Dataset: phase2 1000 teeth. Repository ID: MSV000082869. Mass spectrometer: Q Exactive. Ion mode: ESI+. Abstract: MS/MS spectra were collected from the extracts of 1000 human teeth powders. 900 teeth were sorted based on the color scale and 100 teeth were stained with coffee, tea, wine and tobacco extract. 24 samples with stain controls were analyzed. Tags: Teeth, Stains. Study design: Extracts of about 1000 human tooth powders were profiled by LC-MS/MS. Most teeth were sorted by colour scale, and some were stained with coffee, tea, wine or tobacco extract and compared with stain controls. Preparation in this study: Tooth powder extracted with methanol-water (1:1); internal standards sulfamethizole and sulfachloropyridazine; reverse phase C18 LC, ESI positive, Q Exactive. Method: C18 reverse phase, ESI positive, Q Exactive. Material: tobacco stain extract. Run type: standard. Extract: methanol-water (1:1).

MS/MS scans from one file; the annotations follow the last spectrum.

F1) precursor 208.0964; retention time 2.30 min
{79.0542, 10} "C6H7+"
{84.9596, 6}
{106.0649, 46} "C7H8N+"
{108.0441, 47} "C6H6NO+"
{134.0597, 100} "C8H8NO+"
{136.0753, 6} "C8H10NO+"
{152.0702, 27} "C8H10NO2+"
{180.0653, 5} "C9H10NO3+"
{180.1014, 11} "C10H14NO2+"
{208.0962, 5} "C11H14NO3+ (precursor)"
F2) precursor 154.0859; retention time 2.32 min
{80.0495, 12} "C5H6N+"
{108.0442, 100} "C6H6NO+"
{111.0442, 7} "C6H7O2+"
{112.0471, 21}
{126.0627, 14}
{154.0854, 7} "C8H12NO2+ (precursor)"
F3) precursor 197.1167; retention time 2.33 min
{93.0696, 10} "C7H9+"
{105.0696, 6} "C8H9+"
{107.0852, 36} "C8H11+"
{133.1008, 36} "C10H13+"
{135.1163, 51} "C10H15+"
{137.0956, 5} "C9H13O+"
{151.1113, 5} "C10H15O+"
{161.0957, 30} "C11H13O+"
{179.1061, 100} "C11H15O2+"
{197.1166, 93} "C11H17O3+ (precursor)"
F4) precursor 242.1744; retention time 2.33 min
{83.0490, 5} "C5H7O+"
{85.0282, 5} "C4H5O2+"
{105.0696, 5} "C8H9+"
{107.0855, 5} "C8H11+"
{131.0851, 7} "C10H11+"
{133.1007, 5} "C10H13+"
{135.1167, 12} "C10H15+"
{139.1114, 11} "C9H15O+"
{140.1148, 29}
{143.0856, 5} "C11H11+"
{145.1008, 100} "C11H13+"
{147.1163, 13} "C11H15+"
{159.1162, 10} "C12H15+"
{161.1320, 6} "C12H17+"
{163.1226, 4}
{171.1164, 16} "C13H15+"
{175.0390, 4}
{177.1271, 5} "C12H17O+"
{179.1063, 22} "C11H15O2+"
{189.1270, 56} "C13H17O+"
{197.1166, 58} "C11H17O3+"
{207.0648, 24}
{207.1373, 54} "C13H19O2+"
{225.1479, 10} "C13H21O3+"
{242.1733, 12} "C13H24NO3+ (precursor)"
F5) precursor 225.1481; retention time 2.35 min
{81.0698, 30} "C6H9+"
{83.0491, 22} "C5H7O+"
{87.0440, 56} "C4H7O2+"
{91.0541, 20} "C7H7+"
{93.0698, 23} "C7H9+"
{95.0854, 30} "C7H11+"
{99.0440, 20} "C5H7O2+"
{105.0697, 38} "C8H9+"
{107.0851, 26} "C8H11+"
{109.0648, 34} "C7H9O+"
{109.1011, 20} "C8H13+"
{111.0802, 16} "C7H11O+"
{119.0488, 15} "C8H7O+"
{119.0854, 41} "C9H11+"
{121.1010, 35} "C9H13+"
{123.0802, 100} "C8H11O+"
{133.1009, 58} "C10H13+"
{137.0958, 52} "C9H13O+"
{139.1113, 14} "C9H15O+"
{145.1012, 30} "C11H13+"
{147.0436, 15}
{147.0803, 15} "C10H11O+"
{147.1167, 42} "C11H15+"
{149.0955, 35} "C10H13O+"
{151.0751, 15} "C9H11O2+"
{151.1115, 27} "C10H15O+"
{161.0953, 18} "C11H13O+"
{161.1325, 35} "C12H17+"
{163.1114, 15} "C11H15O+"
{171.1164, 23} "C13H15+"
{174.1035, 16} "C12H14O+•"
{175.0389, 28}
{189.1270, 95} "C13H17O+"
{207.0656, 32}
{207.1377, 52} "C13H19O2+"
{225.1469, 23} "C13H21O3+ (precursor)"
F6) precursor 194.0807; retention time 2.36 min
{80.0495, 13} "C5H6N+"
{87.0439, 62} "C4H7O2+"
{108.0441, 54} "C6H6NO+"
{120.0804, 6} "C8H10N+"
{135.0437, 15} "C8H7O2+"
{136.0754, 45} "C8H10NO+"
{148.0389, 4} "C8H6NO2+"
{148.0753, 11} "C9H10NO+"
{164.0703, 11} "C9H10NO2+"
{166.0860, 100} "C9H12NO2+"
{176.0339, 4}
{194.0802, 10} "C10H12NO3+ (precursor)"
F7) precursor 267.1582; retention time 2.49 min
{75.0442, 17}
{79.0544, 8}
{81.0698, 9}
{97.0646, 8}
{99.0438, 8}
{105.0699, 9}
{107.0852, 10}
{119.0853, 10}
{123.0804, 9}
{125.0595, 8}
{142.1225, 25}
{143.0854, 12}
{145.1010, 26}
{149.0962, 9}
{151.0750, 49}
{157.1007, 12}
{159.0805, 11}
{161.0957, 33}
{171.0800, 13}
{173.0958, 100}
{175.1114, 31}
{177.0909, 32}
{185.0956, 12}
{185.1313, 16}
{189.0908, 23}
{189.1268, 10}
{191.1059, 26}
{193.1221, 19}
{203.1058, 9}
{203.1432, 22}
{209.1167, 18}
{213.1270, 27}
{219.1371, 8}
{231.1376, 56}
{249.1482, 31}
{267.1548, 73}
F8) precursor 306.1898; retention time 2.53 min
{81.0699, 12} "C6H9+"
{83.0490, 8} "C5H7O+"
{93.0697, 18} "C7H9+"
{95.0853, 28} "C7H11+"
{97.0646, 13} "C6H9O+"
{99.0438, 12} "C5H7O2+"
{105.0696, 12} "C8H9+"
{107.0851, 12} "C8H11+"
{109.0645, 21} "C7H9O+"
{111.0801, 11} "C7H11O+"
{119.0855, 9} "C9H11+"
{121.0645, 58} "C8H9O+"
{125.0591, 8} "C7H9O2+"
{127.0753, 8} "C7H11O2+"
{133.1010, 11} "C10H13+"
{139.0749, 19} "C8H11O2+"
{143.0696, 10} "C7H11O3+"
{147.1163, 31} "C11H15+"
{157.0858, 9} "C8H13O3+"
{157.1011, 10} "C12H13+"
{159.0648, 14} "C7H11O4+"
{161.1327, 10} "C12H17+"
{165.1270, 12} "C11H17O+"
{169.1219, 15} "C10H17O2+"
{171.1159, 11} "C13H15+"
{175.1113, 28} "C12H15O+"
{189.1265, 25} "C13H17O+"
{193.1218, 42} "C12H17O2+"
{199.1112, 26}
{207.1374, 18} "C13H19O2+"
{211.1324, 37} "C12H19O3+"
{217.1220, 100} "C14H17O2+"
{229.1432, 8} "C12H21O4+"
{235.1323, 78} "C14H19O3+"
{253.1427, 56} "C14H21O4+"
{288.1948, 20}
F9) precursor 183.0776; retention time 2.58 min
{98.9839, 100} "H4O4P+"
{127.0151, 39} "C2H8O4P+"
{155.0463, 14} "C4H12O4P+"
F10) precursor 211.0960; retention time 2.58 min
{93.0333, 6} "C6H5O+"
{111.0438, 40} "C6H7O2+"
{125.0594, 58} "C7H9O2+"
{142.0607, 4}
{153.0543, 100} "C8H9O3+"
F11) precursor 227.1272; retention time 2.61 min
{79.0542, 4} "C6H7+"
{81.0698, 5} "C6H9+"
{85.0647, 10} "C5H9O+"
{93.0697, 9} "C7H9+"
{95.0853, 14} "C7H11+"
{97.0646, 15} "C6H9O+"
{99.0438, 6} "C5H7O2+"
{105.0696, 10} "C8H9+"
{107.0853, 35} "C8H11+"
{109.0646, 7} "C7H9O+"
{113.0594, 5} "C6H9O2+"
{121.0645, 5} "C8H9O+"
{121.1009, 10} "C9H13+"
{123.0801, 12} "C8H11O+"
{135.1164, 8} "C10H15+"
{145.1008, 8} "C11H13+"
{151.0750, 15} "C9H11O2+"
{163.1114, 26} "C11H15O+"
{167.1062, 9} "C10H15O2+"
{169.0855, 100} "C9H13O3+"
{181.1218, 10} "C11H17O2+"
{191.1061, 8} "C12H15O2+"
{209.1167, 5} "C12H17O3+"
{227.1272, 6} "C12H19O4+ (precursor)"
F12) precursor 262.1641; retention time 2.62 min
{93.0697, 4} "C7H9+"
{95.0853, 5} "C7H11+"
{97.0646, 5} "C6H9O+"
{99.0438, 5} "C5H7O2+"
{105.0697, 6} "C8H9+"
{107.0853, 23} "C8H11+"
{121.0646, 4} "C8H9O+"
{121.1009, 10} "C9H13+"
{135.1164, 6} "C10H15+"
{145.1008, 7} "C11H13+"
{151.0751, 6} "C9H11O2+"
{163.1114, 30} "C11H15O+"
{167.1063, 15} "C10H15O2+"
{169.0856, 100} "C9H13O3+"
{181.1218, 19} "C11H17O2+"
{185.1168, 6} "C10H17O3+"
{191.1062, 11} "C12H15O2+"
{209.1167, 10} "C12H17O3+"
{227.1274, 42} "C12H19O4+"
{245.1377, 10} "C12H21O5+"
F13) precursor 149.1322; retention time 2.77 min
{79.0542, 11} "C6H7+"
{81.0699, 5} "C6H9+"
{91.0540, 14} "C7H7+"
{93.0697, 100} "C7H9+"
{105.0697, 8} "C8H9+"
{107.0853, 91} "C8H11+"
{121.1009, 48} "C9H13+"
{130.0648, 11}
{132.0805, 21}
{149.1322, 43} "C11H17+ (precursor)"
F14) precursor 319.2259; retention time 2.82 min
{81.0699, 23} "C6H9+"
{85.0648, 12} "C5H9O+"
{93.0697, 23} "C7H9+"
{95.0490, 100} "C6H7O+"
{95.0853, 30} "C7H11+"
{97.0647, 13} "C6H9O+"
{99.0439, 28} "C5H7O2+"
{105.0697, 31} "C8H9+"
{107.0853, 41} "C8H11+"
{109.0645, 11} "C7H9O+"
{109.1010, 33} "C8H13+"
{119.0853, 42} "C9H11+"
{121.1009, 43} "C9H13+"
{125.0958, 10} "C8H13O+"
{131.0853, 13} "C10H11+"
{133.1009, 49} "C10H13+"
{135.1165, 16} "C10H15+"
{145.1009, 36} "C11H13+"
{147.1165, 43} "C11H15+"
{157.1009, 22} "C12H13+"
{159.1166, 29} "C12H15+"
{161.1321, 22} "C12H17+"
{171.1165, 11} "C13H15+"
{173.1322, 17} "C13H17+"
{175.1114, 24} "C12H15O+"
{183.1165, 10}
{185.1320, 12} "C14H17+"
{187.1476, 21} "C14H19+"
{193.1219, 21} "C12H17O2+"
{199.1478, 14} "C15H19+"
{225.1635, 11} "C17H21+"
{243.1737, 12} "C17H23O+"
{261.1842, 24} "C17H25O2+"
{283.2055, 13} "C20H27O+"
{301.2149, 28} "C20H29O2+"
{319.2247, 16} "C20H31O3+ (precursor)"
F15) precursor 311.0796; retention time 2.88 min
{92.0492, 5} "C6H6N+"
{108.0441, 38} "C6H6NO+"
{154.0607, 4} "C6H8N3O2+"
{155.0685, 6}
{156.0110, 67} "C6H6NO2S+"
{156.0764, 81} "C6H10N3O2+"
{173.0579, 4}
{218.0226, 13} "C6H8N3O4S+"
{230.0791, 4}
{245.1026, 23} "C12H13N4O2+"
{311.0796, 100} "C12H15N4O4S+ (precursor)"
F16) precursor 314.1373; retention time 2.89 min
{121.0645, 38} "C8H9O+"
{145.0280, 34} "C9H5O2+"
{177.0542, 100} "C10H9O3+ feruloyl acylium"
{314.1372, 22} "C18H20NO4+ (precursor)"
F17) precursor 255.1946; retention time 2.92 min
{79.0543, 14} "C6H7+"
{81.0698, 77} "C6H9+"
{83.0490, 22} "C5H7O+"
{83.0855, 13} "C6H11+"
{85.0646, 17} "C5H9O+"
{93.0698, 50} "C7H9+"
{95.0853, 53} "C7H11+"
{97.0647, 46} "C6H9O+"
{99.0802, 14} "C6H11O+"
{101.0595, 18} "C5H9O2+"
{105.0698, 28} "C8H9+"
{107.0853, 49} "C8H11+"
{109.1009, 68} "C8H13+"
{111.0802, 16} "C7H11O+"
{111.1166, 36} "C8H15+"
{115.0750, 17} "C6H11O2+"
{119.0853, 56} "C9H11+"
{121.1008, 100} "C9H13+"
{123.1164, 21} "C9H15+"
{127.1115, 32} "C8H15O+"
{133.1010, 42} "C10H13+"
{135.1166, 26} "C10H15+"
{137.1320, 21} "C10H17+"
{139.1115, 35} "C9H15O+"
{145.1010, 22}
{149.1319, 16} "C11H17+"
{157.1219, 30} "C9H17O2+"
{159.1166, 44} "C12H15+"
{161.1322, 46} "C12H17+"
{163.1479, 21} "C12H19+"
{173.1320, 21} "C13H17+"
{177.1635, 35} "C13H21+"
{195.1376, 49} "C12H19O2+"
{201.1631, 21} "C15H21+"
{219.1375, 14}
{237.1839, 23} "C15H25O2+"
F18) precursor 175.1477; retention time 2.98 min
{81.0700, 5} "C6H9+"
{91.0543, 3} "C7H7+"
{95.0854, 4} "C7H11+"
{105.0697, 12} "C8H9+"
{107.0852, 4} "C8H11+"
{119.0853, 50} "C9H11+"
{133.1009, 53} "C10H13+"
{147.1164, 6} "C11H15+"
{175.1478, 100} "C13H19+ (precursor)"

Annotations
F1 (208.0964): The ion is C11H14NO3+.
F2 (154.0859): Ion C8H12NO2+, likely [M+H]+ of C8H11NO2; structure open.
Ranked candidates for C8H11NO2 [M+H]+: 5-(ethoxymethyl)-1H-pyrrole-2-carbaldehyde, CCOCc1ccc(C=O)[nH]1: 10%; something else: 90%
F3 (197.1167): C11H16O3, seen as [M+H]+. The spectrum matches Loliolide, C1(C)(C)CC(O)CC2(C)OC(=O)C=C12 (MSI level 2). (Benzofurans) May be an in-source fragment of F4.
F4 (242.1744): The ion is C13H24NO3+.
F5 (225.1481): The ion is C13H21O3+.
F6 (194.0807): The ion is C10H12NO3+.
Ranked candidates: 4-[2-formyl-5-(hydroxymethyl)pyrrol-1-yl]butanoic acid, O=Cc1ccc(CO)n1CCCC(=O)O as [M+H-H2O]+: 30%; CCC1C(=O)OCc2ccc(C=O)n21 as [M+H]+: 9%; something else: 61%
F7 (267.1582): No annotation.
F8 (306.1898): Ion C14H28NO6+, likely [M+NH4]+ of C14H24O6; structure open.
Ranked candidates for C14H24O6 [M+NH4]+: 3,10-dihydroxy-4,9-dimethyldodec-6-enedioic acid, CC(CC=CCC(C)C(O)CC(=O)O)C(O)CC(=O)O: 29%; something else: 71%
F9 (183.0776): [M+H]+ of C6H15O4P: Triethyl phosphate, CCOP(=O)(OCC)OCC. Class: Organic phosphoric acids and derivatives.
Ranked candidates for C6H15O4P [M+H]+: Triethyl phosphate, CCOP(=O)(OCC)OCC: 98%; something else: 2%
F10 (211.0960): Ion C11H15O4+, likely [M+H]+ of C11H14O4; structure open. Class: Phenol ethers.
Ranked candidates for C11H14O4 [M+H]+: 4-(2-hydroxypropoxy)-3-methoxybenzaldehyde, COc1cc(C=O)ccc1OCC(C)O: 19%; 2-Methoxy-4-(4-methyl-1,3-dioxolan-2-yl)phenol, COc1cc(C2OCC(C)O2)ccc1O: 11%; 3-methoxy-4-(1-methoxyethoxy)benzaldehyde, COc1cc(C=O)ccc1OC(C)OC: 4%; something else: 66%
F11 (227.1272): The ion is C12H19O4+. Possibly an in-source product of F12.
F12 (262.1641): Ion C12H24NO5+, likely [M+NH4]+ of C12H20O5; structure open.
F13 (149.1322): The ion is C11H17+.
F14 (319.2259): The ion is C20H31O3+.
F15 (311.0796): [M+H]+, C12H14N4O4S, COc1cc(NS(=O)(=O)c2ccc(N)cc2)nc(OC)n1, Sulfadimethoxine [level 2]. Class: Benzene and substituted derivatives.
F16 (314.1373): Neutral formula C18H19NO4 ([M+H]+); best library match feruloyltyramine, SMILES COc1cc(C=CC(=O)NCCc2ccc(O)cc2)ccc1O. Compound class: Phenols.
F17 (255.1946): The ion is C15H27O3+.
F18 (175.1477): The ion is C13H19+.
